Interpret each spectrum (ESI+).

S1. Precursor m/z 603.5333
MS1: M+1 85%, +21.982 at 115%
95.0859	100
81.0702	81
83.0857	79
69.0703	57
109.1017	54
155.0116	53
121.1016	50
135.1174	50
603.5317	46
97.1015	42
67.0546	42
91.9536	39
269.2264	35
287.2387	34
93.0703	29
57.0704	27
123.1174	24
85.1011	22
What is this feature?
Peaks explained: 121.1016 C9H13+, 109.1017 C8H13+, 95.0859 C7H11+, 83.0857 C6H11+, 81.0702 C6H9+, 69.0703 C5H9+. Likely formula C39H72O5 ([M+H-H2O]+, ion C39H71O4+). Eluted at 573 s. Energy setting: 27.5.

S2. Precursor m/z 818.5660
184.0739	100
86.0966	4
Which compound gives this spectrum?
Composition C45H82NNaO8P+; not identified further. This ion alone may not settle the call. Eluted at 573 s. Energy setting: 27.5.

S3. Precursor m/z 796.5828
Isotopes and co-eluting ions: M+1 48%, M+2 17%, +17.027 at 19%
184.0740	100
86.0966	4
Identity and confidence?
Fragments: 184.0740 C5H15NO4P+, 86.0966 C5H12N+. Tentative composition C45H83NO8P+. Eluted at 576 s. Energy setting: 27.5.

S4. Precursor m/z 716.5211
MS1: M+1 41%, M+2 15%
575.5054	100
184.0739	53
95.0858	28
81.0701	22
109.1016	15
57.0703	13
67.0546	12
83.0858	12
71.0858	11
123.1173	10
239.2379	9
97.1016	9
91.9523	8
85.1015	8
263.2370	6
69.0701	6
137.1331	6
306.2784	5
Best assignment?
Peaks explained: 575.5054 C37H67O4+, 184.0739 C5H15NO4P+, 109.1016 C8H13+, 95.0858 C7H11+, 81.0701 C6H9+, 57.0703 C4H9+. Composition C39H75NO8P+; not identified further. Likely class: Glycerophospholipids. Eluted at 577 s. Energy setting: 27.5.

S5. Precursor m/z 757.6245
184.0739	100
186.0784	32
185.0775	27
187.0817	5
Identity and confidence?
sphingomyelin; SM 38:2;O2; C43H85N2O6P; [M+H]+. Eluted at 577 s. Energy setting: 27.5.

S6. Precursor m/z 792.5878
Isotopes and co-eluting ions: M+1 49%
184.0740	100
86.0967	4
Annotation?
Main product ions: 184.0740 C5H15NO4P+, 86.0967 C5H12N+. Lipid: PC O-38:6 (C46H82NO7P, [M+H]+). Eluted at 580 s. Energy setting: 27.5.

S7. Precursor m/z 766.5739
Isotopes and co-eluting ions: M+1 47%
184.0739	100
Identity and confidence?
Composition C44H81NO7P+; not identified further. Eluted at 583 s. Energy setting: 27.5.

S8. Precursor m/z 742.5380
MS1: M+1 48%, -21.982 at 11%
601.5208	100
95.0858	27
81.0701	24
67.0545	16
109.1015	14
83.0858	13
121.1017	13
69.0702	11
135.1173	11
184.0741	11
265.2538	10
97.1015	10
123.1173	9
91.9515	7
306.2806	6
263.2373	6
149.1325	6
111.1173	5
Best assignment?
Fragments: 601.5208 C39H69O4+, 95.0858 C7H11+, 81.0701 C6H9+, 67.0545 C5H7+. Composition C41H77NO8P+; not identified further. Eluted at 583 s. Energy setting: 27.5.

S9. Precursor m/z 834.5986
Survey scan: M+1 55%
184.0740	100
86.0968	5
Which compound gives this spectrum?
Peaks explained: 184.0740 C5H15NO4P+, 86.0968 C5H12N+. Likely formula C48H84NO8P ([M+H]+, ion C48H85NO8P+). Eluted at 586 s. Energy setting: 27.5.

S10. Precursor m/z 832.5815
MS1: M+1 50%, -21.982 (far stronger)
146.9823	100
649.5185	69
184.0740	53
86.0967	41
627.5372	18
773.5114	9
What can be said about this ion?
Likely formula C46H84NO8P ([M+Na]+, ion C46H84NNaO8P+). Likely class: Glycerophospholipids. Eluted at 586 s. Energy setting: 27.5.

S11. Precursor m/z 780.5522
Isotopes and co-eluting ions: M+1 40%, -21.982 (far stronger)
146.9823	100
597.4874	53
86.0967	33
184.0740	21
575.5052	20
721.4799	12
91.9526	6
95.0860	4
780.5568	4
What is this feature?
Likely formula C42H80NO8P ([M+Na]+, ion C42H80NNaO8P+). Eluted at 587 s. Energy setting: 27.5.

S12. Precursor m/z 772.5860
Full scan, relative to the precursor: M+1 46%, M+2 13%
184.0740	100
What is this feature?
Likely formula C43H82NO8P ([M+H]+, ion C43H83NO8P+). Eluted at 589 s. Energy setting: 27.5.

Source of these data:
Organism: Mus musculus
Acquired on: Thermo Q Exactive Orbitrap
Study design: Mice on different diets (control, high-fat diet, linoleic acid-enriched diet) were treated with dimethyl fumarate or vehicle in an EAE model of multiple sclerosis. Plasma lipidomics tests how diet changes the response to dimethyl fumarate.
Treatment: vehicle
Medium: control diet
Material: blood plasma
Sample metadata: chromatography: Reversed phase; Thermo Acclaim C30 (150 x 2.1mm,3um); sample source: Plasma
Project: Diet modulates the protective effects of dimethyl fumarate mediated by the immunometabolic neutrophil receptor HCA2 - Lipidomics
